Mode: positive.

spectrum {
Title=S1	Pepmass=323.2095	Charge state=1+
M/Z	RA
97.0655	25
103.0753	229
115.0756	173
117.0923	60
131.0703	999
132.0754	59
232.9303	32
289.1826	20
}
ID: Unknown. tR 173 s.

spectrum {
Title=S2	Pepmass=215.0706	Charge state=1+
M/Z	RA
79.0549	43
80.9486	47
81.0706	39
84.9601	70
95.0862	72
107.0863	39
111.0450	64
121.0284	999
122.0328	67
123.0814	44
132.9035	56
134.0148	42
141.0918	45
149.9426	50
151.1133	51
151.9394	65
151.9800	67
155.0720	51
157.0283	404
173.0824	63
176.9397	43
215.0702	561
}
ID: Ion C13H11O3+, likely [M+H]+ of C13H10O3; structure open. Estimated probability 0.96. tR 176 s.
Assigned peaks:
79.0549 C6H7+ (C7H4O3 lost)
111.0450 C6H7O2+ (C7H4O lost)
121.0284 C7H5O2+ (C6H6O lost)
215.0702 C13H11O3+ precursor
Chance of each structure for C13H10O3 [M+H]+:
0.14 4,4'-Dihydroxybenzophenone, O=C(c1ccc(O)cc1)c1ccc(O)cc1
0.11 Phenyl salicylate, O=C(Oc1ccccc1)c1ccccc1O
0.75 something else

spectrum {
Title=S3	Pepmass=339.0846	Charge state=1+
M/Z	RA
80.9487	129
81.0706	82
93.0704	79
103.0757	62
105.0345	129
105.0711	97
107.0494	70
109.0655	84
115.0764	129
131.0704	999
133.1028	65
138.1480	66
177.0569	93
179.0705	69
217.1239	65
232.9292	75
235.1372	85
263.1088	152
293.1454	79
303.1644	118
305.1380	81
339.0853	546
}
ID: Ion C17H16NaO6+, likely [M+Na]+ of C17H16O6; structure open. Another ion of the same compound would help confirm this. Estimated probability 0.93. tR 177 s.
Assigned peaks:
81.0706 C6H9+
93.0704 C7H9+
103.0757 C5H11O2+
105.0345 C7H5O+
107.0494 C7H7O+
109.0655 C7H9O+
115.0764 C6H11O2+
131.0704 C6H11O3+
179.0705 C10H11O3+ (C7H5NaO3 lost)
339.0853 C17H16NaO6+ precursor

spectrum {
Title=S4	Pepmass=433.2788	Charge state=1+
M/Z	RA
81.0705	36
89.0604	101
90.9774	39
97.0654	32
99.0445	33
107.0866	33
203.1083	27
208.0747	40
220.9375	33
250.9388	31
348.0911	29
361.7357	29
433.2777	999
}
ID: Ion C20H42NaO8+, likely [M+Na]+ of C20H42O8; structure open. Likely class: Glycerolipids. Another ion of the same compound would help confirm this. Estimated probability 0.91. tR 197 s.
Assigned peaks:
81.0705 C6H9+
89.0604 C4H9O2+
97.0654 C6H9O+
99.0445 C5H7O2+
107.0866 C8H11+
433.2777 C20H42NaO8+ precursor

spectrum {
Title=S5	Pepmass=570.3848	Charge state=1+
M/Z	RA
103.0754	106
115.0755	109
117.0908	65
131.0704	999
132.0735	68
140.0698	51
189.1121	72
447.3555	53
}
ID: Unassigned. tR 261 s.

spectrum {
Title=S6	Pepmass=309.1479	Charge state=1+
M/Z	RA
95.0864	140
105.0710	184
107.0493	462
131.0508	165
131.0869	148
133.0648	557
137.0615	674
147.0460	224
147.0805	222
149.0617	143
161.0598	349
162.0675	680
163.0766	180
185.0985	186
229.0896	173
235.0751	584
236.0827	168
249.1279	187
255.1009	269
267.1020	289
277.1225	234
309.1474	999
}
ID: The ion is C20H21O3+. Estimated probability 0.98. tR 269 s.
Assigned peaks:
95.0864 C7H11+
107.0493 C7H7O+
133.0648 C9H9O+ (C11H12O2 lost)
147.0805 C10H11O+ (C10H10O2 lost)
161.0598 C10H9O2+ (C10H12O lost)
162.0675 C10H10O2+•
235.0751 C16H11O2+ (C4H10O lost)
236.0827 C16H12O2+•
249.1279 C18H17O+ (C2H4O2 lost)
255.1009 C16H15O3+ (C4H6 lost)
267.1020 C17H15O3+ (C3H6 lost)
277.1225 C19H17O2+ (CH4O lost)
309.1474 C20H21O3+ precursor

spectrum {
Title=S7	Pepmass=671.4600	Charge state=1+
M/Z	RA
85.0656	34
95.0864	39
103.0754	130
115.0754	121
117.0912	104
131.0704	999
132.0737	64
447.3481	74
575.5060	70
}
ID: The ion is C33H67O13+. Another ion of the same compound would help confirm this. Estimated probability 0.92. tR 286 s.
Assigned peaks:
103.0754 C5H11O2+
115.0754 C6H11O2+
117.0912 C6H13O2+
131.0704 C6H11O3+

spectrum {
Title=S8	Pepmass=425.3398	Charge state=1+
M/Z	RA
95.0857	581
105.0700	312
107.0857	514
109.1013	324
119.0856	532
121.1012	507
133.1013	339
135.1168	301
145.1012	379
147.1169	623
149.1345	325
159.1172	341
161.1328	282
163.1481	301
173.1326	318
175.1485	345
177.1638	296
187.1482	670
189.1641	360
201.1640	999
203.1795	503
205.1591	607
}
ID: The ion is C29H45O2+. Likely class: Prenol lipids. Estimated probability 0.99. tR 288 s.
Assigned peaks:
95.0857 C7H11+
105.0700 C8H9+
107.0857 C8H11+
109.1013 C8H13+
119.0856 C9H11+
121.1012 C9H13+
133.1013 C10H13+
135.1168 C10H15+
145.1012 C11H13+
147.1169 C11H15+
159.1172 C12H15+
161.1328 C12H17+
163.1481 C12H19+
173.1326 C13H17+
175.1485 C13H19+
177.1638 C13H21+
187.1482 C14H19+
189.1641 C14H21+
201.1640 C15H21+
203.1795 C15H23+
205.1591 C14H21O+

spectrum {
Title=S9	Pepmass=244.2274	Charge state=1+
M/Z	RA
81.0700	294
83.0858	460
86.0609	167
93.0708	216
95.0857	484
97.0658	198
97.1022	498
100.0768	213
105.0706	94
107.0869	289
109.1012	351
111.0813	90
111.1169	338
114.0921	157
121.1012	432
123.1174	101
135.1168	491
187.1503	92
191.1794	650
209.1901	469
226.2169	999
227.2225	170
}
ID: The ion is C14H30NO2+. Estimated probability 1.00. tR 301 s.
Assigned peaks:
81.0700 C6H9+ (C8H21NO2 lost)
83.0858 C6H11+ (C8H19NO2 lost)
86.0609 C4H8NO+ (C10H22O lost)
93.0708 C7H9+ (C7H21NO2 lost)
95.0857 C7H11+ (C7H19NO2 lost)
97.0658 C6H9O+ (C8H21NO lost)
97.1022 C7H13+ (C7H17NO2 lost)
105.0706 C8H9+ (C6H21NO2 lost)
109.1012 C8H13+ (C6H17NO2 lost)
111.0813 C7H11O+ (C7H19NO lost)
111.1169 C8H15+ (C6H15NO2 lost)
114.0921 C6H12NO+ (C8H18O lost)
121.1012 C9H13+ (C5H17NO2 lost)
123.1174 C9H15+ (C5H15NO2 lost)
191.1794 C14H23+ (2 H2O + NH3 lost)
209.1901 C14H25O+ (H2O + NH3 lost)
226.2169 C14H28NO+ (H2O lost)

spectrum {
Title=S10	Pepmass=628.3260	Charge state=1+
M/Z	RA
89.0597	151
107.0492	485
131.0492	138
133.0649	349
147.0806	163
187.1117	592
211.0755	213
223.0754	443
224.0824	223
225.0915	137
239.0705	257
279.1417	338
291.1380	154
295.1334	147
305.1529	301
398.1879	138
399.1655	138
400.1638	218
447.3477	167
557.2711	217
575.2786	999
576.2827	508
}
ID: Ion C38H46NO7+, likely [M+NH4]+ of C38H42O7; structure open. Estimated probability 0.93. tR 305 s.
Assigned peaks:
107.0492 C7H7O+
131.0492 C9H7O+
133.0649 C9H9O+
147.0806 C10H11O+
187.1117 C13H15O+
211.0755 C14H11O2+
223.0754 C15H11O2+
224.0824 C15H12O2+•
225.0915 C15H13O2+
239.0705 C15H11O3+
291.1380 C20H19O2+
295.1334 C19H19O3+
305.1529 C21H21O2+
398.1879 C27H26O3+•
399.1655 C22H25NO6+•
557.2711 C38H37O4+ (H9NO3 lost)
575.2786 C38H39O5+ (2 H2O + NH3 lost)
Chance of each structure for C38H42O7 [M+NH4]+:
0.11 Oc1ccc(C=CC(C(O)CCCc2ccc(O)cc2)C2C(O)CC(CCc3ccc(O)cc3)OC2c2ccc(O)cc2)cc1
0.89 something else

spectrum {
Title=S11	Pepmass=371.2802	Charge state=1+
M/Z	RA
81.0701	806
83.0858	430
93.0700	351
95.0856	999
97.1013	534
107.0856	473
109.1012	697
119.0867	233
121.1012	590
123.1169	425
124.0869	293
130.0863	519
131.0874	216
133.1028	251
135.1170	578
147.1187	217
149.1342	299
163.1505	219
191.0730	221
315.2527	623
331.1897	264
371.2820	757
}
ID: The ion is C21H39O5+. Another ion of the same compound would help confirm this. Estimated probability 0.91. tR 308 s.
Assigned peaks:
81.0701 C6H9+
83.0858 C6H11+
93.0700 C7H9+
95.0856 C7H11+
97.1013 C7H13+
107.0856 C8H11+
109.1012 C8H13+
121.1012 C9H13+
123.1169 C9H15+
135.1170 C10H15+
315.2527 C18H35O4+ (C3H4O lost)
371.2820 C21H39O5+ precursor

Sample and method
Source: Zea mays
MS platform: Q-Exactive
Preparation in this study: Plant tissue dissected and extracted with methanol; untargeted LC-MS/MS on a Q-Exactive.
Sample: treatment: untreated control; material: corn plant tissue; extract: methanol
Project: Corn-Bacillus Interaction V
